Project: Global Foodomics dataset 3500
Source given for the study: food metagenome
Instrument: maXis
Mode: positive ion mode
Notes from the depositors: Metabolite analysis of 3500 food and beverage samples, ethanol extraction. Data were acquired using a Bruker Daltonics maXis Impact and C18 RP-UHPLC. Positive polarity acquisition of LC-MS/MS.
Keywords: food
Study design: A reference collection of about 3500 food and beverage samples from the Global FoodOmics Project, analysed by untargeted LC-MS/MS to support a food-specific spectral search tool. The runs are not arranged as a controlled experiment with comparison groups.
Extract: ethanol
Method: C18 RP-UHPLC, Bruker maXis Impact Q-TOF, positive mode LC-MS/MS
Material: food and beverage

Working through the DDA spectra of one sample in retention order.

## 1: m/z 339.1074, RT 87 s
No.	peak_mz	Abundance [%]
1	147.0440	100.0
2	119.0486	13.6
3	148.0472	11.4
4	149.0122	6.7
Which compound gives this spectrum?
Level 2: 1,3,4-trihydroxy-5-[(E)-3-(4-hydroxyphenyl)prop-2-enoyl]oxycyclohexane-1-carboxylic acid | C16H18O8 | [M+H]+ | O=C(C=Cc1ccc(O)cc1)OC1CC(O)(C(=O)O)CC(O)C1O The isomer 4-P-Coumaroylquinic acid (O=C(C=Cc1ccc(O)cc1)OC1C(O)CC(O)(C(=O)O)CC1O) fits about as well. Compound class: Organooxygen compounds.
Annotated peaks: 147.0440 C9H7O2+ | 119.0486 C8H7O+

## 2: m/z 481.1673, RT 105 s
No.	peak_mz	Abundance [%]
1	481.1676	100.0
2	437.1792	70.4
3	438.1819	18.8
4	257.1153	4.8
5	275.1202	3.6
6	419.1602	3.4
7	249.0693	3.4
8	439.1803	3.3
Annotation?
C21H30NaO11+; most likely C21H30O11 as [M+Na]+. No structure assigned. Confidence 0.94.
Annotated peaks: 481.1676 C21H30NaO11+ precursor | 437.1792 C20H30NaO9+ loss of CO2 | 257.1153 C14H18NaO3+

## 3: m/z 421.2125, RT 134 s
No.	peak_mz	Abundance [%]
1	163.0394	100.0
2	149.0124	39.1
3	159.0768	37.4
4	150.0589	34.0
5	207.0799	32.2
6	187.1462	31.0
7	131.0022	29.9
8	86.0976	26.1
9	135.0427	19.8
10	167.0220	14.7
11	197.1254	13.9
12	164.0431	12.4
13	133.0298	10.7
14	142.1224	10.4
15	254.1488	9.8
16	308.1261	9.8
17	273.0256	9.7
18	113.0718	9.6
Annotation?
C17H33N4O6S+; most likely C17H32N4O6S as [M+H]+. No structure assigned. Class: Polypeptides. Confidence 0.98.
Annotated peaks: 197.1254 C5H17N4O4+ | 167.0220 C7H5NO4+• | 163.0394 C9H7O3+ | 159.0768 C6H11N2O3+ | 150.0589 C5H12NO2S+ | 142.1224 C8H16NO+ | 135.0427 C6H5N3O+• | 113.0718 C5H9N2O+
Chance of each structure for C17H32N4O6S [M+H]+: CSCCC(NC(=O)CNC(=O)C(NC(=O)C(N)CC(C)C)C(C)O)C(=O)O (in silico): 0.06 | CCC(C)C(N)C(=O)NC(C(=O)NCC(=O)NC(CCSC)C(=O)O)C(C)O (in silico): 0.04 | something else: 0.90

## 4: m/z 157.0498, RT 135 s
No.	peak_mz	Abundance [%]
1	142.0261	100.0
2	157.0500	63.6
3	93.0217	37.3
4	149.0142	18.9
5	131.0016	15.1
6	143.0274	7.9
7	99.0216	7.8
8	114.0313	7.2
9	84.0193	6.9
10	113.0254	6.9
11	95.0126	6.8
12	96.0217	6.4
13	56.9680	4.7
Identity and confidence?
C7H9O4+; most likely C7H8O4 as [M+H]+. No structure assigned. Class: Pyrans. Confidence 0.98.
Annotated peaks: 157.0500 C7H9O4+ precursor | 142.0261 C6H6O4+• | 95.0126 C5H3O2+ loss of C2H6O2
Chance of each structure for C7H8O4 [M+H]+: 2,3-dimethoxypyran-4-one, COc1occc(=O)c1OC: 0.17 | 5-hydroxy-3-methoxy-2-methylpyran-4-one, COc1c(C)occ(O)c1=O (in silico): 0.04 | something else: 0.79

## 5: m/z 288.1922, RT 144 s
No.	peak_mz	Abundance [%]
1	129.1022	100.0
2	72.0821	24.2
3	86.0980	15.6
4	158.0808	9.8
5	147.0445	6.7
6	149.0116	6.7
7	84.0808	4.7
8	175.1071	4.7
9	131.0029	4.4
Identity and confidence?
C13H26N3O4+; most likely C13H25N3O4 as [M+H]+. No structure assigned. Class: Carboxylic acids and derivatives. Confidence 0.94.
Annotated peaks: 175.1071 C7H15N2O3+ | 158.0808 C7H12NO3+ | 147.0445 C9H7O2+ | 129.1022 C6H13N2O+ | 84.0808 C5H10N+
Chance of each structure for C13H25N3O4 [M+H]+: Gly-Val-Leu, CC(C)CC(NC(=O)C(NC(=O)CN)C(C)C)C(=O)O: 0.32 | Gly-Val-Ile, CCC(C)C(NC(=O)C(NC(=O)CN)C(C)C)C(=O)O: 0.07 | something else: 0.61

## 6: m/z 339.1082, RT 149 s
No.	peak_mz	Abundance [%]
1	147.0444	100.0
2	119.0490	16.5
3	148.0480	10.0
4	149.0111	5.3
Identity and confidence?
Best ion formula, uncertain: C16H19O8+. This ion alone may not settle the call. Confidence 0.61.
Annotated peaks: 147.0444 C9H7O2+ | 119.0490 C8H7O+

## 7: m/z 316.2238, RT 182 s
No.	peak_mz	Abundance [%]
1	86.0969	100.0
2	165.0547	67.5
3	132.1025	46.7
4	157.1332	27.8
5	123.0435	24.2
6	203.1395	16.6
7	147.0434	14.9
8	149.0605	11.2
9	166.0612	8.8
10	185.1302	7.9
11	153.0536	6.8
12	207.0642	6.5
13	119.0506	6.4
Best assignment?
C15H30N3O4+; most likely C15H29N3O4 as [M+H]+. No structure assigned. Confidence 0.92.
Annotated peaks: 203.1395 C9H19N2O3+ | 166.0612 C7H8N3O2+ | 165.0547 C9H9O3+ | 157.1332 C8H17N2O+ | 149.0605 C9H9O2+ | 147.0434 C9H7O2+ | 132.1025 C6H14NO2+ | 123.0435 C7H7O2+ | 86.0969 C5H12N+

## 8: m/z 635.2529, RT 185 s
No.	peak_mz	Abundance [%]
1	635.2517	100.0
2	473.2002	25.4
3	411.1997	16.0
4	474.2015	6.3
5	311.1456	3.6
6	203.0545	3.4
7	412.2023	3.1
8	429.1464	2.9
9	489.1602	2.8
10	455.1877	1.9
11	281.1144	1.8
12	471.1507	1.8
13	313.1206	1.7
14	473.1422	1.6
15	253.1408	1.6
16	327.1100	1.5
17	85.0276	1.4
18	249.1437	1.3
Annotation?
C26H44NaO16+; most likely C26H44O16 as [M+Na]+. No structure assigned. Confidence 0.94.
Annotated peaks: 635.2517 C26H44NaO16+ precursor | 489.1602 C19H30NaO13+ | 473.2002 C20H34NaO11+ | 455.1877 C20H32NaO10+ | 411.1997 C19H32NaO8+ | 253.1408 C12H22NaO4+ | 203.0545 C8H11O6+ | 85.0276 C4H5O2+
Chance of each structure for C26H44O16 [M+Na]+: CC(CC=CCC(C)C(CC(=O)O)OC1OC(CO)C(O)C(O)C1O)C(CC(=O)O)OC1OC(CO)C(O)C(O)C1O: 0.13 | something else: 0.87

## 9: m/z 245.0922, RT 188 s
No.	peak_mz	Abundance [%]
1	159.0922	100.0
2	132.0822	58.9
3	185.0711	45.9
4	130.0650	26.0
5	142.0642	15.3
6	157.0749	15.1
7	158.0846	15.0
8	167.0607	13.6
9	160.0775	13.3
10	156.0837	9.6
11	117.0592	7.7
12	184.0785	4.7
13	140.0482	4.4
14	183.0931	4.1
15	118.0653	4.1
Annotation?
Ion formula C13H13N2O3+; adduct and structure open. Confidence 1.00.
Annotated peaks: 185.0711 C11H9N2O+ loss of C2H4O2 | 167.0607 C11H7N2+ loss of C2H6O3 | 159.0922 C10H11N2+ loss of C3H2O3 | 158.0846 C10H10N2+• | 130.0650 C9H8N+ | 118.0653 C8H8N+
Chance of each structure for C13H12N2O3 [M+H]+: O=C(O)CC(=O)NC=Cc1c[nH]c2ccccc12 (in silico): 0.10 | 4-(1H-indol-3-yl)-2-oxopyrrolidine-3-carboxylic acid, O=C(O)C1C(=O)NCC1c1c[nH]c2ccccc12: 0.08 | something else: 0.82

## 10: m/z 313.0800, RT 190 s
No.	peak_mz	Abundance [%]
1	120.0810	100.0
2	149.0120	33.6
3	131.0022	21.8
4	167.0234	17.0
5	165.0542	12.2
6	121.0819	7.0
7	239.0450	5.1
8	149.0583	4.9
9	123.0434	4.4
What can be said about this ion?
Ion formula C14H14N2NaO5+; adduct and structure open. This ion alone may not settle the call. Confidence 0.93.
Annotated peaks: 239.0450 C13H7N2O3+ loss of CH7NaO2 | 165.0542 C9H9O3+ | 149.0583 C7H10NaO2+ | 123.0434 C7H7O2+ | 120.0810 C8H10N+

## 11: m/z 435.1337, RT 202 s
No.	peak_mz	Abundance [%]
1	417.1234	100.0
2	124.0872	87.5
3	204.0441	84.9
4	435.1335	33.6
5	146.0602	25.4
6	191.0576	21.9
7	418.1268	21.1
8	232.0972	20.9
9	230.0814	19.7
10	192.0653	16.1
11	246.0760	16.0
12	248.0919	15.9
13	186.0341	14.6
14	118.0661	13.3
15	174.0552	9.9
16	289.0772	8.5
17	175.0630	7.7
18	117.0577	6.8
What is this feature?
C19H23N4O6S+; most likely C19H22N4O6S as [M+H]+. No structure assigned. Class: Benzene and substituted derivatives. Confidence 0.94.
Annotated peaks: 435.1335 C19H23N4O6S+ precursor | 417.1234 C19H21N4O5S+ loss of H2O | 248.0919 C13H14NO4+ | 232.0972 C13H14NO3+ | 192.0653 C10H10NO3+ | 174.0552 C10H8NO2+ | 146.0602 C9H8NO+ | 124.0872 C6H10N3+ | 118.0661 C8H8N+

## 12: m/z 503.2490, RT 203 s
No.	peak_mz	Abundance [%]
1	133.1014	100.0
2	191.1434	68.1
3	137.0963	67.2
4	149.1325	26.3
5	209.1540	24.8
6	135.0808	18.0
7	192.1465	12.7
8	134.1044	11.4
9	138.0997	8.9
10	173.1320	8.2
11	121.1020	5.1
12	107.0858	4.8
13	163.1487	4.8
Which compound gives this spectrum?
Ion formula C24H39O11+; adduct and structure open. Class: Fatty Acyls. Confidence 1.00.
Annotated peaks: 209.1540 C13H21O2+ | 191.1434 C13H19O+ | 173.1320 C13H17+ | 163.1487 C12H19+ | 149.1325 C11H17+ | 137.0963 C9H13O+ | 135.0808 C9H11O+ | 133.1014 C10H13+ | 121.1020 C9H13+ | 107.0858 C8H11+

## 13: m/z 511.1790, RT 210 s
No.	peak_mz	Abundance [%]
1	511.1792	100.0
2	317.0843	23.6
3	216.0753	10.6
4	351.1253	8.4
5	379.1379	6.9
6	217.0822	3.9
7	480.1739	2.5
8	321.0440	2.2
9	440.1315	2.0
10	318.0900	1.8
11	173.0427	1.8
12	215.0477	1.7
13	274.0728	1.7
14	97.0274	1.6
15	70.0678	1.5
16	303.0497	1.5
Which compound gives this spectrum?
C22H32NaO12+; most likely C22H32O12 as [M+Na]+. No structure assigned. Class: Organooxygen compounds. Confidence 0.97.
Annotated peaks: 511.1792 C22H32NaO12+ precursor | 379.1379 C17H24NaO8+ | 321.0440 C9H14NaO11+ | 317.0843 C11H18NaO9+ | 216.0753 C11H13NaO3+• | 173.0427 C5H10NaO5+

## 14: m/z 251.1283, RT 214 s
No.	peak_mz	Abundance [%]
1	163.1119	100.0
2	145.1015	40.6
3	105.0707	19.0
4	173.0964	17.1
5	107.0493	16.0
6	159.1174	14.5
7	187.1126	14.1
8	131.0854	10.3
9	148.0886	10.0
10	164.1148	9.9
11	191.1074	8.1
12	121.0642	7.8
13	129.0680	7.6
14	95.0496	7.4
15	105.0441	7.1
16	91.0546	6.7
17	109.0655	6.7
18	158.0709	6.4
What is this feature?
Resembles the [M+H]+ spectrum of 3a-hydroxy-3,5a,9-trimethyl-3,4,5,6,7,9b-hexahydrobenzo[g][1]benzofuran-2,8-dione (CC1=C2C3OC(=O)C(C)C3(O)CCC2(C)CCC1=O, m/z 265.1434); the precursor differs by -CH2. Formula C14H18O4, [M+H]+. The link is tentative.
Annotated peaks: 191.1074 C12H15O2+ loss of C2H4O2 | 187.1126 C13H15O+ loss of CH2O2 + H2O | 173.0964 C12H13O+ loss of C2H6O3 | 163.1119 C11H15O+ loss of C3H4O3 | 159.1174 C12H15+ loss of C2H4O4 | 145.1015 C11H13+ | 131.0854 C10H11+ | 121.0642 C8H9O+ | 109.0655 C7H9O+ | 107.0493 C7H7O+ | 105.0707 C8H9+ | 95.0496 C6H7O+ | 91.0546 C7H7+

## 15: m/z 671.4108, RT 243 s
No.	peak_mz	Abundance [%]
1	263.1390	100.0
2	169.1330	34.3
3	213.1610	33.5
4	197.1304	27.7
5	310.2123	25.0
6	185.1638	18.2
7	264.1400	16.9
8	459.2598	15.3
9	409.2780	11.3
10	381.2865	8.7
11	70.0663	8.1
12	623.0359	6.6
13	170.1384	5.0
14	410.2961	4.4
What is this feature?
C35H55N6O7+; most likely C35H54N6O7 as [M+H]+. No structure assigned. Confidence 0.99.
Annotated peaks: 459.2598 C24H35N4O5+ | 409.2780 C16H37N6O6+ | 310.2123 C16H28N3O3+ | 263.1390 C14H19N2O3+ | 213.1610 C11H21N2O2+ | 169.1330 C9H17N2O+

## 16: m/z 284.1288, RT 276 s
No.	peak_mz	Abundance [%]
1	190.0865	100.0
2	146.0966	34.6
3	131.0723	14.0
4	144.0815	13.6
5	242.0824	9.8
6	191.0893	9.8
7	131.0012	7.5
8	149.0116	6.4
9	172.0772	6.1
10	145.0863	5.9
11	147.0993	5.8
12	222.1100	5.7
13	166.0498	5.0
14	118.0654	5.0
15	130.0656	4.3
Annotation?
C17H18NO3+; most likely C17H17NO3 as [M+H]+. No structure assigned. Confidence 0.94.
Annotated peaks: 242.0824 C14H12NO3+ loss of C3H6 | 190.0865 C11H12NO2+ loss of C6H6O | 166.0498 C8H8NO3+ | 146.0966 C10H12N+ | 144.0815 C10H10N+ | 131.0723 C9H9N+• | 130.0656 C9H8N+ | 118.0654 C8H8N+

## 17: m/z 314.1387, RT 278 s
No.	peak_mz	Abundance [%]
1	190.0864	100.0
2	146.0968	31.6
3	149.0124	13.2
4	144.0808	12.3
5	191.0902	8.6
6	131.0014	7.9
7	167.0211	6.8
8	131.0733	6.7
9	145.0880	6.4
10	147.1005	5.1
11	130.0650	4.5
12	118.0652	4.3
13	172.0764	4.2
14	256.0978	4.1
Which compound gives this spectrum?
C18H20NO4+; most likely C18H19NO4 as [M+H]+. No structure assigned. Confidence 0.99.
Annotated peaks: 256.0978 C15H14NO3+ loss of C3H6O | 190.0864 C11H12NO2+ | 172.0764 C11H10NO+ | 146.0968 C10H12N+ | 144.0808 C10H10N+ | 130.0650 C9H8N+ | 118.0652 C8H8N+

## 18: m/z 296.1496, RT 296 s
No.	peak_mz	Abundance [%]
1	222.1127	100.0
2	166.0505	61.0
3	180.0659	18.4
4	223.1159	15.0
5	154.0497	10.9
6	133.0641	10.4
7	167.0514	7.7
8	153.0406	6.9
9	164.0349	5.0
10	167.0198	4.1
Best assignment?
C15H22NO5+; most likely C15H21NO5 as [M+H]+. No structure assigned. Class: Carboxylic acids and derivatives. Confidence 0.96.
Annotated peaks: 222.1127 C12H16NO3+ loss of C3H6O2 | 180.0659 C9H10NO3+ | 166.0505 C8H8NO3+ | 164.0349 C8H6NO3+ | 154.0497 C7H8NO3+ | 133.0641 C9H9O+

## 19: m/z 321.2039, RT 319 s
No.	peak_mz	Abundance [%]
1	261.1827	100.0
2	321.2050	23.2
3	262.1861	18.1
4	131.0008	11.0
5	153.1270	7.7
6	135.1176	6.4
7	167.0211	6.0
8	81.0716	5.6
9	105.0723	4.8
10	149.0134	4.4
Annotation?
C17H30NaO4+; most likely C17H30O4 as [M+Na]+. No structure assigned. Confidence 0.96.
Annotated peaks: 321.2050 C17H30NaO4+ precursor | 261.1827 C15H26NaO2+ loss of C2H4O2 | 153.1270 C10H17O+ | 135.1176 C10H15+

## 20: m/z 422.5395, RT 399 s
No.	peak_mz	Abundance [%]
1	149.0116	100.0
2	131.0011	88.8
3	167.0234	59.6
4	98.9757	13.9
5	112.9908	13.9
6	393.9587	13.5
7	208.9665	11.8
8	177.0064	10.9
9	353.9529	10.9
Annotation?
No confident match or formula.

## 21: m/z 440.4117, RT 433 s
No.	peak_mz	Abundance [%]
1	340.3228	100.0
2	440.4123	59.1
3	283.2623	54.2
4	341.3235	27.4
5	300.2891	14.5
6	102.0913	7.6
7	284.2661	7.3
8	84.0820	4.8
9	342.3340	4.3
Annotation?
C27H54NO3+; most likely C27H53NO3 as [M+H]+. No structure assigned. Confidence 0.94.
Annotated peaks: 440.4123 C27H54NO3+ precursor | 340.3228 C21H42NO2+ | 300.2891 C18H38NO2+ | 102.0913 C5H12NO+
Chance of each structure for C27H53NO3 [M+H]+: CCCCCCCCCCCCCCCC(=O)OCCN1C(C)(C)CC(O)CC1(C)C (in silico): 0.20 | something else: 0.80
